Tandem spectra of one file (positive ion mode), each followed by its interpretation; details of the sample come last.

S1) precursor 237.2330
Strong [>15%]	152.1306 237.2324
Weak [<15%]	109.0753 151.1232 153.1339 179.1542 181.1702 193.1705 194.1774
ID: C15H29N2+; most likely C15H28N2 as [M+H]+. No structure assigned. Confidence 0.91. Elutes at 8.9 min.
Possible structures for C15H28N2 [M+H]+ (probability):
0.16 CC(C)Cc1nc(CC(C)C)c(CC(C)C)[nH]1 (in silico)
0.84 not listed
Assigned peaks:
109.0753 = C6H9N2+
151.1232 = C9H15N2+ (C6H14 lost)
179.1542 = C11H19N2+ (C4H10 lost)
181.1702 = C11H21N2+ (C4H8 lost)
193.1705 = C12H21N2+ (C3H8 lost)
237.2324 = C15H29N2+ precursor

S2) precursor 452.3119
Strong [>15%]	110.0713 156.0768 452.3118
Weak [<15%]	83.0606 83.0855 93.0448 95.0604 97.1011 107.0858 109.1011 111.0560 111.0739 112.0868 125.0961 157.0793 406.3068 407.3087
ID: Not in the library, but it fragments like FA 18:2 amide of histidine offset by +34.0055 = +H2O2. Likely C24H41N3O5, observed as [M+H]+. Reads as two hydroxyls across a double bond. The link is tentative. Elutes at 9.0 min.
Assigned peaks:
83.0606 = C4H7N2+
93.0448 = C5H5N2+
95.0604 = C5H7N2+
110.0713 = C5H8N3+
112.0868 = C5H10N3+
156.0768 = C6H10N3O2+
406.3068 = C23H40N3O3+ (CH2O2 lost)
452.3118 = C24H42N3O5+ precursor

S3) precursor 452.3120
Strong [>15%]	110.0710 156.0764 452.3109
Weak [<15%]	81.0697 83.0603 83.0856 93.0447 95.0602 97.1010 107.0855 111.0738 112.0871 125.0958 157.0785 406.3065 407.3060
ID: Level 3: related to FA 18:2 amide of histidine, with +H2O2 (+34.0055 Da). Formula C24H41N3O5, [M+H]+. Probably two hydroxyls across a double bond; the site is not known. Treat the relationship as a lead only. Elutes at 9.0 min.
Assigned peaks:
81.0697 = C6H9+
83.0603 = C4H7N2+
93.0447 = C5H5N2+
95.0602 = C5H7N2+
110.0710 = C5H8N3+
112.0871 = C5H10N3+
156.0764 = C6H10N3O2+
406.3065 = C23H40N3O3+ (CH2O2 lost)
452.3109 = C24H42N3O5+ precursor

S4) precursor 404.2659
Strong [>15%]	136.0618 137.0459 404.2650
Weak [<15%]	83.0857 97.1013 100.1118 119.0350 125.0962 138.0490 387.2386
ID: C21H34N5O3+; most likely C21H33N5O3 as [M+H]+. No structure assigned. Class: Imidazopyrimidines. Confidence 0.99. Elutes at 9.1 min.
Possible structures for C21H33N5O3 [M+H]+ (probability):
0.20 O=C(O)CCCCCCCCCCCCCCC(=O)Nc1ncnc2nc[nH]c12 (in silico)
0.80 not listed
Assigned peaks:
97.1013 = C7H13+
125.0962 = C8H13O+
136.0618 = C5H6N5+
137.0459 = C5H5N4O+
404.2650 = C21H34N5O3+ precursor

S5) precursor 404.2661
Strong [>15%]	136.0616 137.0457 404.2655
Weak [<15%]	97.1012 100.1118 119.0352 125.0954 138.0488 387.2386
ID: C21H34N5O3+; most likely C21H33N5O3 as [M+H]+. No structure assigned. Class: Imidazopyrimidines. Confidence 0.99. Elutes at 9.2 min.
Possible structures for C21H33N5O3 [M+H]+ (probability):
0.20 O=C(O)CCCCCCCCCCCCCCC(=O)Nc1ncnc2nc[nH]c12 (in silico)
0.80 not listed
Assigned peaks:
97.1012 = C7H13+
125.0954 = C8H13O+
136.0616 = C5H6N5+
137.0457 = C5H5N4O+
387.2386 = C21H31N4O3+ (NH3 lost)
404.2655 = C21H34N5O3+ precursor

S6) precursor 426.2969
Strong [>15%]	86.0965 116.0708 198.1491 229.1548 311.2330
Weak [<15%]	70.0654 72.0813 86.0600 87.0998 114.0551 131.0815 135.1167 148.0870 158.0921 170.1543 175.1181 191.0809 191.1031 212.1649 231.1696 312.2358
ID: C22H40N3O5+; most likely C22H39N3O5 as [M+H]+. No structure assigned. Confidence 0.96. Elutes at 9.2 min.
Assigned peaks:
70.0654 = C4H8N+
86.0600 = C4H8NO+
86.0965 = C5H12N+
114.0551 = C5H8NO2+
116.0708 = C5H10NO2+
131.0815 = C5H11N2O2+
158.0921 = C6H12N3O2+
170.1543 = C10H20NO+
191.1031 = C7H15N2O4+
198.1491 = C11H20NO2+
229.1548 = C11H21N2O3+
231.1696 = C11H23N2O3+
311.2330 = C17H31N2O3+

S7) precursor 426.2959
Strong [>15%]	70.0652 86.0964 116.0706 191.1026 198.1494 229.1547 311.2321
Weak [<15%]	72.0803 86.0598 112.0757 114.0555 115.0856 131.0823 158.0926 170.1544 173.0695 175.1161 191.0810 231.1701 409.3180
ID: C22H40N3O5+; most likely C22H39N3O5 as [M+H]+. No structure assigned. Confidence 0.94. Elutes at 9.3 min.
Assigned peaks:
70.0652 = C4H8N+
86.0598 = C4H8NO+
86.0964 = C5H12N+
112.0757 = C6H10NO+
114.0555 = C5H8NO2+
115.0856 = C5H11N2O+
116.0706 = C5H10NO2+
131.0823 = C5H11N2O2+
158.0926 = C6H12N3O2+
170.1544 = C10H20NO+
191.0810 = C10H11N2O2+
191.1026 = C7H15N2O4+
198.1494 = C11H20NO2+
229.1547 = C11H21N2O3+
231.1701 = C11H23N2O3+
311.2321 = C17H31N2O3+

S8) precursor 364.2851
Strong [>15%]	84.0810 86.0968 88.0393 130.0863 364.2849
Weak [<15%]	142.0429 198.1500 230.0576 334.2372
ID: Composition C22H38NO3+; not identified further. Confidence 0.99. Elutes at 9.6 min.
Assigned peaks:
84.0810 = C5H10N+
86.0968 = C5H12N+
88.0393 = C3H6NO2+
130.0863 = C6H12NO2+
334.2372 = C20H32NO3+ (C2H6 lost)
364.2849 = C22H38NO3+ precursor

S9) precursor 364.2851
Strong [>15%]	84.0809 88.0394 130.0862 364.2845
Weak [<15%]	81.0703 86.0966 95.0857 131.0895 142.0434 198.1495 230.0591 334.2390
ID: Composition C22H38NO3+; not identified further. Confidence 0.99. Elutes at 9.7 min.
Assigned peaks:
81.0703 = C6H9+
84.0809 = C5H10N+
86.0966 = C5H12N+
88.0394 = C3H6NO2+
95.0857 = C7H11+
130.0862 = C6H12NO2+
334.2390 = C20H32NO3+ (C2H6 lost)
364.2845 = C22H38NO3+ precursor

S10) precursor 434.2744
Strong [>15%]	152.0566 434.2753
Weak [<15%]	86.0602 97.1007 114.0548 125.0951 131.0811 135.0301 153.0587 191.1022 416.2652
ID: C22H36N5O4+; most likely C22H35N5O4 as [M+H]+. No structure assigned. Confidence 0.84. Elutes at 9.7 min.
Possible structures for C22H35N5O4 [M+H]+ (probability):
0.20 O=C(O)CCCCCCCCCCCCCCCC(=O)Nc1nc2[nH]cnc2c(=O)[nH]1 (in silico)
0.80 not listed
Assigned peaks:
86.0602 = C4H8NO+
131.0811 = C5H11N2O2+
135.0301 = C5H3N4O+
152.0566 = C5H6N5O+
191.1022 = C7H15N2O4+
416.2652 = C22H34N5O3+ (H2O lost)
434.2753 = C22H36N5O4+ precursor

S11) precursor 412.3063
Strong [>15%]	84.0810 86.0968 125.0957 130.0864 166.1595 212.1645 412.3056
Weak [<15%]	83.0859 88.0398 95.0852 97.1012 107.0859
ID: Best formula C23H41NO5 as [M+H]+; not identified further. Elutes at 9.8 min.
Assigned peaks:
83.0859 = C6H11+
84.0810 = C5H10N+
86.0968 = C5H12N+
88.0398 = C3H6NO2+
95.0852 = C7H11+
97.1012 = C7H13+
107.0859 = C8H11+
125.0957 = C8H13O+
130.0864 = C6H12NO2+
166.1595 = C11H20N+
212.1645 = C12H22NO2+
412.3056 = C23H42NO5+ precursor

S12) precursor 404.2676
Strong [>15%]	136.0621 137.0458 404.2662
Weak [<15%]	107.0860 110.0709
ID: C21H34N5O3+; most likely C21H33N5O3 as [M+H]+. No structure assigned. Class: Imidazopyrimidines. Confidence 0.99. Elutes at 9.8 min.
Possible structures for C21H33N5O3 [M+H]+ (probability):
0.20 O=C(O)CCCCCCCCCCCCCCC(=O)Nc1ncnc2nc[nH]c12 (in silico)
0.80 not listed
Assigned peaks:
136.0621 = C5H6N5+
137.0458 = C5H5N4O+
404.2662 = C21H34N5O3+ precursor

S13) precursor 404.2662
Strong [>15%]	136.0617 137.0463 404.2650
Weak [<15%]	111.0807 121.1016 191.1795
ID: C21H34N5O3+; most likely C21H33N5O3 as [M+H]+. No structure assigned. Class: Imidazopyrimidines. Confidence 0.97. Elutes at 10.0 min.
Possible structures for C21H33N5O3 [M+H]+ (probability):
0.20 O=C(O)CCCCCCCCCCCCCCC(=O)Nc1ncnc2nc[nH]c12 (in silico)
0.80 not listed
Assigned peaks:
136.0617 = C5H6N5+
137.0463 = C5H5N4O+
404.2650 = C21H34N5O3+ precursor

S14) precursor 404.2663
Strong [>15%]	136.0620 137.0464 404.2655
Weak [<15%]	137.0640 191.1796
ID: C21H34N5O3+; most likely C21H33N5O3 as [M+H]+. No structure assigned. Class: Imidazopyrimidines. Confidence 0.96. Elutes at 10.1 min.
Possible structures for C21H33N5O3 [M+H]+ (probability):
0.20 O=C(O)CCCCCCCCCCCCCCC(=O)Nc1ncnc2nc[nH]c12 (in silico)
0.80 not listed
Assigned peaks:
136.0620 = C5H6N5+
137.0464 = C5H5N4O+
404.2655 = C21H34N5O3+ precursor

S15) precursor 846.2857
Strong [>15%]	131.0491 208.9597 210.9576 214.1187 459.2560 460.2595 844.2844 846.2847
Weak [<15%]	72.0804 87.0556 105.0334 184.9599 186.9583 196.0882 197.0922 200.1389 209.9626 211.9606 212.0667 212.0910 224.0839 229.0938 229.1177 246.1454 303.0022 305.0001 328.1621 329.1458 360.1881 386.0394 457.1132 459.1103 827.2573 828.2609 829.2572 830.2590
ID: No confident match or formula. Elutes at 10.1 min.

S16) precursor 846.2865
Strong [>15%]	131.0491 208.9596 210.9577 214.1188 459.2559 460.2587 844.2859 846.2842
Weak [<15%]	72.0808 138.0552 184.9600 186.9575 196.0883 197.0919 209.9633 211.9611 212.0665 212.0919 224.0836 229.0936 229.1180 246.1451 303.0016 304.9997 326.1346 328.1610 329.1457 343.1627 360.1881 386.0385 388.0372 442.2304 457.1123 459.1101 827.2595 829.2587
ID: Unknown. Elutes at 10.4 min.

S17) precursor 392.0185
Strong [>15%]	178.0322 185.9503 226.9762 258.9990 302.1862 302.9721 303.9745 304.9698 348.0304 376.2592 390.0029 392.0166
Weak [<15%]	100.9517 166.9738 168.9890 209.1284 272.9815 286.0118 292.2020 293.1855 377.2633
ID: No confident match or formula. Elutes at 10.4 min.

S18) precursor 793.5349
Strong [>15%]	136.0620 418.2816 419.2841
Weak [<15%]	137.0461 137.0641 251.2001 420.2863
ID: Unassigned. Elutes at 10.6 min.

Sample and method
Organism: Pseudoalteromonas
Acquired on: impact II
Extract: fresh (wet) material
Material: bacterial culture from coral isolate
